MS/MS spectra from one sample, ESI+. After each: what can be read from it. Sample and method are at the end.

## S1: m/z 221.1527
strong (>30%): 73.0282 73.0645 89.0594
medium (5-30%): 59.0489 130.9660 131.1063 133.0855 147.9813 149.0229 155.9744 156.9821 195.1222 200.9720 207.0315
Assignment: The ion is C14H21O2+. It comes off at 1384 s.
Fragment ions: 59.0489 = C3H7O+ | 73.0282 = C3H5O2+ | 73.0645 = C4H9O+ | 131.1063 = C7H15O2+ (loss of C7H6)

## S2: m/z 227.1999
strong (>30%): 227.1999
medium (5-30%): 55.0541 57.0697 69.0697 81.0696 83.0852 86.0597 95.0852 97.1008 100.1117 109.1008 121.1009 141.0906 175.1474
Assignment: Likely formula C14H26O2 ([M+H]+, ion C14H27O2+). It comes off at 1382 s.
Fragment ions: 55.0541 = C4H7+ | 57.0697 = C4H9+ | 69.0697 = C5H9+ | 81.0696 = C6H9+ | 83.0852 = C6H11+ | 95.0852 = C7H11+ | 97.1008 = C7H13+ | 109.1008 = C8H13+ | 121.1009 = C9H13+ | 141.0906 = C8H13O2+ (loss of C6H14) | 175.1474 = C13H19+ (loss of CH8O2) | 227.1999 = C14H27O2+ (precursor)

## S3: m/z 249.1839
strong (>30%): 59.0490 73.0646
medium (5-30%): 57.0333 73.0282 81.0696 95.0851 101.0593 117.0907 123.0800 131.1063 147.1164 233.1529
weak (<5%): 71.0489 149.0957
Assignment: The ion is C16H25O2+. It comes off at 1384 s.
Fragment ions: 57.0333 = C3H5O+ | 59.0490 = C3H7O+ | 71.0489 = C4H7O+ | 73.0282 = C3H5O2+ | 73.0646 = C4H9O+ | 81.0696 = C6H9+ | 95.0851 = C7H11+ | 101.0593 = C5H9O2+ | 117.0907 = C6H13O2+ | 123.0800 = C8H11O+ | 131.1063 = C7H15O2+ | 147.1164 = C11H15+ | 149.0957 = C10H13O+ | 233.1529 = C15H21O2+ (loss of CH4)

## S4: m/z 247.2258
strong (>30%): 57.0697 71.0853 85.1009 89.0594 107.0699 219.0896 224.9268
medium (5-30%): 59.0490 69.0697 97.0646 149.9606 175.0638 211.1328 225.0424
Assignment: Likely formula C14H30O3 ([M+H]+, ion C14H31O3+). It comes off at 1384 s.
Fragment ions: 57.0697 = C4H9+ | 59.0490 = C3H7O+ | 69.0697 = C5H9+ | 71.0853 = C5H11+ | 85.1009 = C6H13+ | 97.0646 = C6H9O+ | 107.0699 = C4H11O3+
Ranked candidates for C14H30O3 [M+H]+: 0.13 2-(2-decoxyethoxy)ethanol, CCCCCCCCCCOCCOCCO | 0.87 other

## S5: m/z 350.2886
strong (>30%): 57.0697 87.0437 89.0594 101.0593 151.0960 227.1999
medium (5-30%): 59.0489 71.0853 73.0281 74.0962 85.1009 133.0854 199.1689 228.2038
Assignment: Likely formula C18H36O5 ([M+NH4]+, ion C18H40NO5+). It comes off at 1383 s.
Fragment ions: 57.0697 = C4H9+ | 59.0489 = C3H7O+ | 71.0853 = C5H11+ | 73.0281 = C3H5O2+ | 85.1009 = C6H13+ | 87.0437 = C4H7O2+ | 101.0593 = C5H9O2+ | 151.0960 = C6H15O4+
Ranked candidates for C18H36O5 [M+NH4]+: 0.23 2-[2-(2-hydroxyethoxy)ethoxy]ethyl dodecanoate, CCCCCCCCCCCC(=O)OCCOCCOCCO | 0.77 other

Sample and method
Source: Archangium primigenium
Acquired on: Orbitrap Fusion
This injection: method: Orbitrap Fusion
Project: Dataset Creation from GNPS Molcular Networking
